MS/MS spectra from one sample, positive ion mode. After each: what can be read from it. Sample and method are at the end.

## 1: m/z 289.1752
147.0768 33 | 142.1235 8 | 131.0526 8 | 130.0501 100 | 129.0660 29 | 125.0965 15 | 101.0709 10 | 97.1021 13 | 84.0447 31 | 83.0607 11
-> Likely formula C13H24N2O5 ([M+H]+, ion C13H25N2O5+). Class: Carboxylic acids and derivatives. Collision energy 4.
Candidates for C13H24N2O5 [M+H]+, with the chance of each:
- 0.20 5-amino-2-(3-hydroxyoctanoylamino)-5-oxopentanoic acid, CCCCCC(O)CC(=O)NC(CCC(N)=O)C(=O)O (in silico)
- 0.80 other
Annotated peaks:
- 83.0607 C4H7N2+
- 84.0447 C4H6NO+
- 97.1021 C7H13+
- 101.0709 C4H9N2O+
- 125.0965 C8H13O+
- 129.0660 C5H9N2O2+
- 130.0501 C5H8NO3+
- 142.1235 C8H16NO+
- 147.0768 C5H11N2O3+

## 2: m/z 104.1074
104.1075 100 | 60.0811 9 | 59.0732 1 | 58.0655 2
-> C5H14NO, seen as [M]+; assigned to Choline, C[N+](C)(C)CCO. Class: Organonitrogen compounds. Collision energy 4.
Candidates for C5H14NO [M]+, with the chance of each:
- 0.93 Choline, C[N+](C)(C)CCO
- 0.07 other
Annotated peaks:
- 58.0655 C3H8N+ dimethyliminium
- 60.0811 C3H10N+ protonated trimethylamine
- 104.1075 C5H14NO+ (precursor)

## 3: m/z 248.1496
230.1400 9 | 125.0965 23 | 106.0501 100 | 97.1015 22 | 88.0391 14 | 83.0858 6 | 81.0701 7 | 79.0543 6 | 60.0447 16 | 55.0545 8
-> Level 3: related to the [M+H]+ ion of 3-hydroxylauroyl serine, CCCCCCCCCC(O)CC(=O)NC(CO)C(=O)O, with -C4H8 (-56.0626 Da). Ion C11H22NO5+, neutral C11H21NO5. Probably C4H8 fewer (shorter chain); the site is not known. The formula is firmer than the structure. Collision energy 4.
Annotated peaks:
- 55.0545 C4H7+
- 60.0447 C2H6NO+
- 79.0543 C6H7+
- 81.0701 C6H9+
- 83.0858 C6H11+
- 88.0391 C3H6NO2+
- 97.1015 C7H13+
- 106.0501 C3H8NO3+
- 125.0965 C8H13O+
- 230.1400 C11H20NO4+ loss of H2O

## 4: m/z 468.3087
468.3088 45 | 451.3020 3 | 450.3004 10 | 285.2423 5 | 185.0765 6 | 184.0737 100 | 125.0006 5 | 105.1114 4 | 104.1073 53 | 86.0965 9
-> Fragments are those of a lysophosphatidylcholine. Mass fits LPC 14:0, C22H46NO7P, as [M+H]+. Collision energy 4.
Annotated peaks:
- 86.0965 C5H12N+
- 104.1073 C5H14NO+
- 125.0006 C2H6O4P+
- 184.0737 C5H15NO4P+
- 285.2423 C17H33O3+
- 450.3004 C22H45NO6P+ loss of H2O
- 468.3088 C22H47NO7P+ (precursor)

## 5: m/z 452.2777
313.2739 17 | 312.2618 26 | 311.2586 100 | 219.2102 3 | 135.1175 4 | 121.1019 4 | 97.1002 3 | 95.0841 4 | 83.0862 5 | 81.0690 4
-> LPE 16:1, C21H42NO7P, [M+H]+; lysophosphatidylethanolamine by its class-specific fragments. Collision energy 4.
Annotated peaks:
- 83.0862 C6H11+
- 121.1019 C9H13+
- 311.2586 C19H35O3+
- 313.2739 C19H37O3+

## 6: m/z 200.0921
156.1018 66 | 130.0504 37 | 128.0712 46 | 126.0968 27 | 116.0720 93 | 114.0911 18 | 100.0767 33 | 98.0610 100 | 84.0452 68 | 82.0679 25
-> The ion is C9H14NO4+. Collision energy 4.
Annotated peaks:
- 84.0452 C4H6NO+
- 98.0610 C5H8NO+
- 100.0767 C5H10NO+
- 114.0911 C6H12NO+ loss of C3H2O3
- 128.0712 C6H10NO2+ loss of C3H4O2
- 130.0504 C5H8NO3+ loss of C4H6O
- 156.1018 C8H14NO2+ loss of CO2

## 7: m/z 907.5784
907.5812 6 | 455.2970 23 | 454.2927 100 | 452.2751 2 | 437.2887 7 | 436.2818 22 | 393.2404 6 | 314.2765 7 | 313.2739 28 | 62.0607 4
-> The ion is C42H89N2O14P2+. Class: Glycerophospholipids. Collision energy 4.
Annotated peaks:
- 313.2739 C19H37O3+
- 436.2818 C21H43NO6P+
- 437.2887 C20H41N2O8+
- 907.5812 C42H89N2O14P2+ (precursor)

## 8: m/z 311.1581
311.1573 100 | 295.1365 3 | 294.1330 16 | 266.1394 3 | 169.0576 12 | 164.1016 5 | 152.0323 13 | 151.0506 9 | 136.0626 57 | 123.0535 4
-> Likely formula C13H24N2O5 ([M+Na]+, ion C13H24N2NaO5+). Class: Carboxylic acids and derivatives. Another ion of the same compound would help confirm this. Collision energy 4.
Annotated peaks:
- 123.0535 C4H8N2NaO+
- 136.0626 C7H8N2O+•
- 151.0506 C7H7N2O2+
- 152.0323 C5H7NNaO3+
- 294.1330 C13H21NNaO5+ loss of NH3
- 311.1573 C13H24N2NaO5+ (precursor)

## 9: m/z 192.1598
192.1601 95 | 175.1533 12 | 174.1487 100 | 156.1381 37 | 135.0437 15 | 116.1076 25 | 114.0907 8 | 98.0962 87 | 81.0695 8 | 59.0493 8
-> [M+H]+ of C9H21NO3. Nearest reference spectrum Triisopropanolamine, CC(O)CN(CC(C)O)CC(C)O; the fit is partial, so an isomer is as likely. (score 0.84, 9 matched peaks). Collision energy 4.
Annotated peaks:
- 59.0493 C3H7O+
- 81.0695 C6H9+
- 98.0962 C6H12N+ loss of C3H10O3
- 114.0907 C6H12NO+ loss of C3H10O2
- 116.1076 C6H14NO+ loss of C3H8O2
- 156.1381 C9H18NO+ loss of 2 H2O
- 174.1487 C9H20NO2+ loss of H2O
- 192.1601 C9H22NO3+ (precursor)

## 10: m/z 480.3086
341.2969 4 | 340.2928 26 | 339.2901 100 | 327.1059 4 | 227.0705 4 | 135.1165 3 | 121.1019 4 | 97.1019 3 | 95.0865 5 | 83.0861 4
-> LPE 18:1, C23H46NO7P, [M+H]+; lysophosphatidylethanolamine by its class-specific fragments. Collision energy 4.
Annotated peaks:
- 83.0861 C6H11+
- 95.0865 C7H11+
- 339.2901 C21H39O3+

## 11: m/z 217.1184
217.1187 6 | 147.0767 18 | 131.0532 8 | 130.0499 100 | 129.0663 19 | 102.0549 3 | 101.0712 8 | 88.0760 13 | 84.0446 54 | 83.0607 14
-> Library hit: CCCC(=O)NC(CCC(N)=O)C(=O)O; C9H16N2O4; [M+H]+. Collision energy 4.
Annotated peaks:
- 83.0607 C4H7N2+
- 84.0446 C4H6NO+
- 88.0760 C4H10NO+ from *NC(=O)CCC
- 101.0712 C4H9N2O+
- 102.0549 C4H8NO2+
- 129.0663 C5H9N2O2+ loss of C4H8O2
- 130.0499 C5H8NO3+ from *C(CCC(N)=O)C(=O)O
- 147.0767 C5H11N2O3+ from *NC(CCC(N)=O)C(=O)O
- 217.1187 C9H17N2O4+ (precursor)

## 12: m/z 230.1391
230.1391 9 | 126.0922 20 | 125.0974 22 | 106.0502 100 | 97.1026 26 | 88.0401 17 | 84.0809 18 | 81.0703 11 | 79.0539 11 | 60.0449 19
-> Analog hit: 3-hydroxylauroyl serine | CCCCCCCCCC(O)CC(=O)NC(CO)C(=O)O | [M+H-H2O]+ | delta -56.0626 | -C4H8. Ion formula C11H20NO4+. Treat the relationship as a lead only. Collision energy 4.
Annotated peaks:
- 60.0449 C2H6NO+
- 79.0539 C6H7+
- 81.0703 C6H9+
- 88.0401 C3H6NO2+
- 106.0502 C3H8NO3+
- 125.0974 C8H13O+
- 230.1391 C11H20NO4+ (precursor)

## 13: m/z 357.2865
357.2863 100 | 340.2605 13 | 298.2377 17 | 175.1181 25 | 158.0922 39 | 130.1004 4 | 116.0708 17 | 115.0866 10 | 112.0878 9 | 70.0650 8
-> [M+H]+, C18H36N4O3, C(CCCCCCCCC)CC(=O)NC(CCCNC(=N)N)C(=O)O, Arg-C12:0 [level 2] Branching and double-bond position are not determined by this spectrum. (Carboxylic acids and derivatives). Collision energy 4.
Annotated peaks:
- 70.0650 C4H8N+
- 112.0878 C5H10N3+
- 115.0866 C5H11N2O+
- 116.0708 C5H10NO2+
- 158.0922 C6H12N3O2+
- 298.2377 C17H32NO3+ loss of CH5N3
- 340.2605 C18H34N3O3+ loss of NH3
- 357.2863 C18H37N4O3+ (precursor)

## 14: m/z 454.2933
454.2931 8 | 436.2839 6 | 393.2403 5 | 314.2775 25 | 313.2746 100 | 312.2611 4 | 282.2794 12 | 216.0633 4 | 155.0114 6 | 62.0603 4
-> Fragments are those of a lysophosphatidylethanolamine. Mass fits LPE 16:0, C21H44NO7P, as [M+H]+. Collision energy 4.
Annotated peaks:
- 155.0114 C3H8O5P+
- 282.2794 C18H36NO+
- 313.2746 C19H37O3+
- 393.2403 C19H38O6P+ loss of C2H7NO
- 436.2839 C21H43NO6P+ loss of H2O
- 454.2931 C21H45NO7P+ (precursor)

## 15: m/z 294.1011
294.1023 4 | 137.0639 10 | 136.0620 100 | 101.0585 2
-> Unassigned. Collision energy 4.

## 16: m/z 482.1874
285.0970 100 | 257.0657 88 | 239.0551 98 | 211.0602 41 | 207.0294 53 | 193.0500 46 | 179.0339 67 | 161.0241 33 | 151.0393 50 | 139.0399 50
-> Best formula C19H28O13 as [M+NH4]+; not identified further. Collision energy 4.
Annotated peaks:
- 139.0399 C7H7O3+
- 151.0393 C8H7O3+
- 161.0241 C9H5O3+
- 179.0339 C9H7O4+
- 193.0500 C10H9O4+
- 207.0294 C10H7O5+
- 211.0602 C10H11O5+
- 239.0551 C11H11O6+
- 257.0657 C11H13O7+
- 285.0970 C13H17O7+

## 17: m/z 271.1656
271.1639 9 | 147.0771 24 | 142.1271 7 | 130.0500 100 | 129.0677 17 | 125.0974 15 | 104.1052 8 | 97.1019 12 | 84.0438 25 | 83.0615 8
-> The ion is C13H23N2O4+. Another ion of the same compound would help confirm this. Collision energy 4.
Annotated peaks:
- 83.0615 C4H7N2+
- 84.0438 C4H6NO+
- 97.1019 C7H13+
- 125.0974 C8H13O+
- 130.0500 C5H8NO3+
- 147.0771 C5H11N2O3+
- 271.1639 C13H23N2O4+ (precursor)

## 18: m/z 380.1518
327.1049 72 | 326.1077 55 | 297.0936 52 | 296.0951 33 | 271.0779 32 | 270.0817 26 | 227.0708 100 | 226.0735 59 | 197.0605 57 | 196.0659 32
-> Not annotated. Collision energy 4.

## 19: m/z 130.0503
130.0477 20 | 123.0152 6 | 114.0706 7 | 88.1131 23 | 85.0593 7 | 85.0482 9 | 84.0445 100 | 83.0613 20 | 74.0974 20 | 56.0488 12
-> The ion is C5H8NO3+. Class: Carboxylic acids and derivatives. May be an in-source fragment. Collision energy 4.
Annotated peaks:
- 56.0488 C3H6N+ loss of C2H2O3
- 84.0445 C4H6NO+ loss of CH2O2

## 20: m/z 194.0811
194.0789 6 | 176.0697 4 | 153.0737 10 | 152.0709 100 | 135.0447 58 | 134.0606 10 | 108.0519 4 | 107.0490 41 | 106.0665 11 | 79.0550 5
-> The ion is C10H12NO3+. Collision energy 4.
Annotated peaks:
- 79.0550 C6H7+
- 107.0490 C7H7O+ loss of C3H5NO2
- 134.0606 C8H8NO+ loss of C2H4O2
- 135.0447 C8H7O2+ loss of C2H5NO
- 152.0709 C8H10NO2+ loss of C2H2O
